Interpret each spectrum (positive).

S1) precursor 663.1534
85.030	3
97.027	2
109.029	2
127.036	2
145.047	3
185.040	4
317.064	11
318.061	2
338.041	6
339.048	9	C16H12NaO7+
391.034	10	C8H16NaO16+
409.045	12	C8H18NaO17+
410.046	2
417.066	3
498.594	2
501.100	88	C22H22NaO12+
502.105	22
503.108	5
517.066	10
518.070	3
535.079	9
536.077	2
622.027	15
623.033	2
663.152	100	C28H32NaO17+ precursor
Assignment: [M+Na]+ of C28H32O17: Isorhamnetin-3,7-di-O-glucoside, COc1cc(-c2oc3cc(OC4OC(CO)C(O)C(O)C4O)cc(O)c3c(=O)c2OC2OC(CO)C(O)C(O)C2O)ccc1O, or an isomer much like it. Class: Flavonoids. Estimated probability 0.92. It comes off at 3.6 min.
Ranked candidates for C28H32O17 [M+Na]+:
  Isorhamnetin-3,7-di-O-glucoside, COc1cc(-c2oc3cc(OC4OC(CO)C(O)C(O)C4O)cc(O)c3c(=O)c2OC2OC(CO)C(O)C(O)C2O)ccc1O: 0.10
  COc1ccc(-c2cc(=O)c3c(O)c(OC4OC(CO)C(O)C(O)C4O)c(O)c(OC4OC(CO)C(O)C(O)C4O)c3o2)cc1: 0.05
  COc1cc(-c2oc3cc(O)cc(O)c3c(=O)c2OC2OC(CO)C(O)C(O)C2O)ccc1OC1OC(CO)C(O)C(O)C1O: 0.04
  something else: 0.81

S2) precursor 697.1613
109.028	3
127.039	7	C6H7O3+
145.049	4	C6H9O4+
159.029	4	C6H7O5+
231.050	2
287.055	100	C15H11O6+
288.059	16
289.061	2
449.108	34	C21H21O11+
450.112	8
Assignment: Likely formula C30H32O19 ([M+H]+, ion C30H33O19+). Class: Flavonoids. Estimated probability 0.97. It comes off at 3.7 min.
Ranked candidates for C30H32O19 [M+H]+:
  O=C(O)CC(=O)OCC1OC(OCC2OC(Oc3c(-c4ccc(O)cc4)oc4cc(O)cc(O)c4c3=O)C(O)C(O)C2O)C(O)C(O)C1O (in silico): 0.09
  O=C(O)CC(=O)OCC1OC(Oc2c(-c3ccc(OC4OC(CO)C(O)C(O)C4O)cc3)oc3cc(O)cc(O)c3c2=O)C(O)C(O)C1O (in silico): 0.04
  Kaempferol 3-(6''-malonylglucoside)-7-glucoside, O=C(O)CC(=O)OCC1OC(Oc2c(-c3ccc(O)cc3)oc3cc(OC4OC(CO)C(O)C(O)C4O)cc(O)c3c2=O)C(O)C(O)C1O: 0.04
  something else: 0.83

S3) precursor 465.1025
97.029	5	C5H5O2+
120.082	9
185.042	6
251.061	9
301.049	23
303.051	100	C15H11O7+
304.054	16
305.059	6
315.128	5
463.102	9
Assignment: Composition C21H21O12+; not identified further. Estimated probability 1.00. It comes off at 3.9 min.

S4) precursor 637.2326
105.071	18	C5H10FO+
127.039	9	C6H7O3+
133.101	36	C10H13+
143.068	7
145.104	7
151.073	8
161.098	73	C8H14FO2+
162.098	9
163.112	18
173.081	28	C8H13O4+
179.106	14
181.120	7
189.091	45	C12H13O2+
190.096	10
191.106	19	C12H15O2+
207.101	22
253.144	32
263.127	23
281.138	61
282.144	11
283.156	28
313.078	8	C20H10FN2O+
315.133	100	C17H19N2O4+
316.138	23
317.069	15
387.145	12	C22H19N4O3+
409.185	8
457.168	19
Assignment: Level 4: C33H29FN8O5 | [M+H]+. It comes off at 3.9 min.

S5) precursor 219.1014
115.054	19	C9H7+
116.062	11	C9H8+•
117.069	9	C9H9+
128.062	27	C10H8+•
129.069	59	C10H9+
130.076	12
131.049	19	C9H7O+
131.086	28	C10H11+
141.070	58	C11H9+
144.056	16	C10H8O+•
145.066	34	C10H9O+
146.071	21
155.059	12
157.064	23	C11H9O+
158.073	63	C11H10O+•
159.044	13	C10H7O2+
159.078	13
160.051	11	C10H8O2+•
169.066	17
170.072	9
173.060	18	C11H9O2+
174.068	100	C11H10O2+•
175.074	20
186.069	28	C12H10O2+•
188.084	13	C12H12O2+•
189.091	23	C12H13O2+
201.091	21	C13H13O2+
219.101	11	C13H15O3+ precursor
Assignment: Composition C13H15O3+; not identified further. Estimated probability 1.00. It comes off at 3.9 min.

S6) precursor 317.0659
96.082	3
105.034	6	C7H5O+
120.041	3
120.081	3
136.074	5
138.093	3
148.074	5
149.060	23	C9H9O2+
153.019	22	C7H5O4+
162.055	34
163.061	7
166.085	3
217.045	3
227.114	3
228.044	3
229.051	8
230.052	3
245.047	5
246.052	5
257.045	7	C14H9O5+
273.042	6
274.047	22	C14H10O6+•
275.050	2
285.039	14	C15H9O6+
286.040	3
302.042	53	C15H10O7+•
303.048	7
317.065	100	C16H13O7+ precursor
Assignment: Composition C16H13O7+; not identified further. Class: Flavonoids. Estimated probability 1.00. It comes off at 4.0 min.

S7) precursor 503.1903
127.041	6
129.102	6
131.049	6
137.060	100	C8H9O2+
138.063	13
161.060	19	C10H9O2+
163.074	10
175.075	41	C11H11O2+
176.078	7
187.075	6	C12H11O2+
199.075	20	C13H11O2+
219.080	8	C16H11O+
231.079	7
247.074	7
248.083	6
251.108	30
252.109	6
259.075	10	C18H11O2+
263.105	12
279.101	24	C18H15O3+
280.104	8
291.101	23	C19H15O3+
292.106	16
311.129	30	C19H19O4+
312.129	6
323.128	17	C20H19O4+
324.129	5
501.097	8
Assignment: Dehydrodiconiferyl alcohol 4-O-beta-D-glucopyranoside, C26H32O11, [M+H-H2O]+, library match (level 2). SMILES COc1cc(C2Oc3c(OC)cc(C=CCO)cc3C2CO)ccc1OC1OC(CO)C(O)C(O)C1O Isomers are not excluded. Compound class: Phenylpropanoids and polyketides / 2-arylbenzofuran flavonoids. It comes off at 4.1 min.

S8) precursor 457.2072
107.049	2
107.086	8	C8H11+
109.101	3
121.101	9	C9H13+
127.039	3
131.085	2
133.067	3
133.101	100	C10H13+
134.105	11
135.080	15	C9H11O+
136.085	3
137.096	74	C9H13O+
138.099	9
147.116	4
149.097	3
149.132	22	C11H17+
150.136	2
159.029	3
163.148	3
165.127	4
173.133	7	C13H17+
177.036	3
179.976	3
191.143	45	C13H19O+
192.146	7
207.066	2
209.153	7	C13H21O2+
395.030	3
Assignment: Composition C22H33O10+; not identified further. Class: Fatty Acyls. Estimated probability 0.98. It comes off at 4.2 min.

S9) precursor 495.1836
247.130	10	C13H20NaO3+
275.123	5
289.053	2
391.173	5	C19H28NaO7+
409.183	22	C19H30NaO8+
410.187	6
451.193	100	C21H32NaO9+
452.198	23
453.202	7
495.184	70	C22H32NaO11+ precursor
Assignment: Likely formula C22H32O11 ([M+Na]+, ion C22H32NaO11+). Estimated probability 0.92. It comes off at 4.3 min.

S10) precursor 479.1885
119.085	5	C9H11+
123.119	4
133.102	5	C10H13+
135.123	4
137.133	5	C10H17+
140.110	4
175.147	5	C13H19+
191.144	5
231.141	4
243.056	5
245.065	10	C10H13O7+
287.034	4
289.051	30
290.060	5
317.068	4
393.188	31	C19H30NaO7+
394.186	4
417.189	7	C21H30NaO7+
427.165	5
435.199	67	C21H32NaO8+
436.203	12
463.201	4
479.188	100	C22H32NaO10+ precursor
Assignment: Likely formula C22H32O10 ([M+Na]+, ion C22H32NaO10+). Estimated probability 0.91. It comes off at 4.4 min.
Ranked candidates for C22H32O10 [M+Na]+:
  CC1=CC(=O)CC(C)(C)C1C=CC(C)OC1OC(COC(=O)CC(=O)O)C(O)C(O)C1O (in silico): 0.19
  something else: 0.81

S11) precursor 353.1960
93.070	10	C7H9+
105.071	6
107.085	88	C8H11+
109.101	8	C8H13+
119.085	20	C9H11+
121.101	17	C9H13+
123.080	25	C8H11O+
127.040	6
131.086	12	C10H11+
133.100	43	C10H13+
135.081	25	C9H11O+
135.116	17	C10H15+
145.101	7	C11H13+
147.116	45	C11H15+
148.119	8
149.100	6
149.132	100	C11H17+
150.136	8
158.109	9
159.117	5	C12H15+
163.148	9	C12H19+
173.131	38
174.136	7
175.148	55	C13H19+
176.152	9
191.143	94	C13H19O+
192.146	6
287.163	10
Assignment: Composition C19H29O6+; not identified further. Estimated probability 1.00. It comes off at 4.6 min.

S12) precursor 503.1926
133.062	6
137.060	100	C8H9O2+
138.062	8
149.057	3
161.060	19	C10H9O2+
172.051	3
175.076	27	C11H11O2+
187.075	10	C12H11O2+
199.074	10
200.080	3
219.081	7	C16H11O+
247.074	7
248.085	5
251.105	27
252.113	7
263.111	5
264.073	3
277.085	3	C18H13O3+
279.100	31
280.109	6
291.102	15	C19H15O3+
292.108	8
295.136	4
296.100	3
308.105	3
311.128	32	C19H19O4+
312.132	8
323.133	7	C13H23O9+
Assignment: [M+H-H2O]+, C26H32O11, COc1cc(C2Oc3c(OC)cc(C=CCO)cc3C2CO)ccc1OC1OC(CO)C(O)C(O)C1O, Dehydrodiconiferyl alcohol 4-O-beta-D-glucopyranoside [level 2] Isomers are not excluded. Belongs to 2-arylbenzofuran flavonoids. It comes off at 4.7 min.

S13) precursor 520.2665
81.070	9	C6H9+
91.054	4
93.069	10	C7H9+
95.086	4	C7H11+
98.984	4
109.101	10	C8H13+
135.119	6
335.259	100	C21H35O3+
336.262	27
337.263	5
348.254	5	C21H34NO3+
Assignment: Composition C24H43NO9P+; not identified further. Class: Glycerophospholipids. Estimated probability 0.99. It comes off at 6.3 min.

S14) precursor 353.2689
67.055	13
79.055	14	C6H7+
81.071	46	C6H9+
91.054	10	C7H7+
93.071	44	C7H9+
95.086	62	C7H11+
105.071	16
107.085	48	C8H11+
109.101	53	C8H13+
119.085	17	C9H11+
121.101	46	C9H13+
123.117	31	C9H15+
131.085	39	C10H11+
133.101	19	C10H13+
135.117	58	C10H15+
137.131	14
145.101	30	C11H13+
147.116	29
149.133	35	C11H17+
159.119	17
161.133	18	C12H17+
163.148	22	C12H19+
173.133	27	C13H17+
233.227	14	C17H29+
243.211	25	C18H27+
261.221	100	C18H29O+
262.224	17
335.256	10
Assignment: Composition C21H37O4+; not identified further. Class: Fatty Acyls. Estimated probability 1.00. It comes off at 6.4 min.

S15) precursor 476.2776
67.056	3
81.070	6	C6H9+
91.053	3
93.069	4
95.086	11	C7H11+
107.085	3
109.101	8	C8H13+
119.085	3
121.100	9
135.117	4	C10H15+
147.116	3
149.133	3
304.263	5	C20H34NO+
335.258	100	C21H35O3+
336.260	30
337.268	5
Assignment: Fragments are those of a lysophosphatidylethanolamine. Mass fits LPE 18:3, C23H42NO7P, as [M+H]+. It comes off at 6.4 min.

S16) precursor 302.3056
88.076	3
102.093	6
106.087	9
258.277	5
284.295	18	C18H38NO+
302.306	100	C18H40NO2+ precursor
Assignment: Composition C18H40NO2+; not identified further. Estimated probability 1.00. It comes off at 6.4 min.

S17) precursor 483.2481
95.084	8
109.101	7	C8H13+
148.998	100	C2H7NaO4P+
149.132	5	C11H17+
167.006	6
223.037	8
335.260	71
336.263	14
357.242	9
483.249	46	C23H41NaO7P+ precursor
Assignment: Likely formula C23H41O7P ([M+Na]+, ion C23H41NaO7P+). Class: Glycerophospholipids. Estimated probability 0.98. It comes off at 7.1 min.
Ranked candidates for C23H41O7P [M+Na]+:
  CCC=CCC=CCC=CCCCCCCCC(=O)OCC(O)COP(=O)(O)OCC: 0.43
  CCC=CCC=CCC=CCCCCCCCC(=O)OC(CO)COP(=O)(O)OCC (in silico): 0.03
  something else: 0.54

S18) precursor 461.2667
79.055	2
81.070	5	C6H9+
91.054	4	C7H7+
93.070	5	C7H9+
95.086	9	C7H11+
98.985	10	H4O4P+
105.069	2
107.085	6	C8H11+
109.101	7	C8H13+
119.087	3
121.101	8	C9H13+
123.119	2
127.016	12	C2H8O4P+
131.087	3
133.101	4	C10H13+
135.119	7
145.104	3
147.118	4
149.130	4
155.010	9	C3H8O5P+
161.133	2
173.132	3
183.041	5	C5H12O5P+
201.053	7	C5H14O6P+
261.221	7	C18H29O+
335.258	100	C21H35O3+
336.261	20
337.262	2
Assignment: Likely formula C23H41O7P ([M+H]+, ion C23H42O7P+). Class: Glycerophospholipids. Estimated probability 1.00. It comes off at 7.1 min.
Ranked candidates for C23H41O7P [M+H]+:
  CCC=CCC=CCC=CCCCCCCCC(=O)OCC(O)COP(=O)(O)OCC: 0.44
  CCC=CCC=CCC=CCCCCCCCC(=O)OC(CO)COP(=O)(O)OCC (in silico): 0.04
  something else: 0.52

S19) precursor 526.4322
89.059	49
133.086	100
134.091	15
177.111	25
239.148	14	C10H23O6+
327.202	54	C14H31O8+
328.206	12
Assignment: Likely formula C27H56O8 ([M+NH4]+, ion C27H60NO8+). Class: Organooxygen compounds. Estimated probability 0.97. It comes off at 8.2 min.
Ranked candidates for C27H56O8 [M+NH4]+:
  CCCCCCCCCCCCCOCCOCCOCCOCCOCCOCCOCCO: 0.19
  CCCCCCCCCCCC(C)OCCOCCOCCOCCOCCOCCOCCO (in silico): 0.10
  something else: 0.71

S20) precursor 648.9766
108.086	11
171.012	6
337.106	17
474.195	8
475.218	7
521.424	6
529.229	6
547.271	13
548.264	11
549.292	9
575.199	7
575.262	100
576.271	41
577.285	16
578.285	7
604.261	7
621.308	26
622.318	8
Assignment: Not annotated. It comes off at 9.3 min.

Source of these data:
Source given for the study: food metagenome
Instrument: maXis
Extract: ethanol
Method: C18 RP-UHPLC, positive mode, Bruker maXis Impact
Material: Garden Arugula (from seed)
Food type: Lettuce_arugula_raw
Setting: food
Title: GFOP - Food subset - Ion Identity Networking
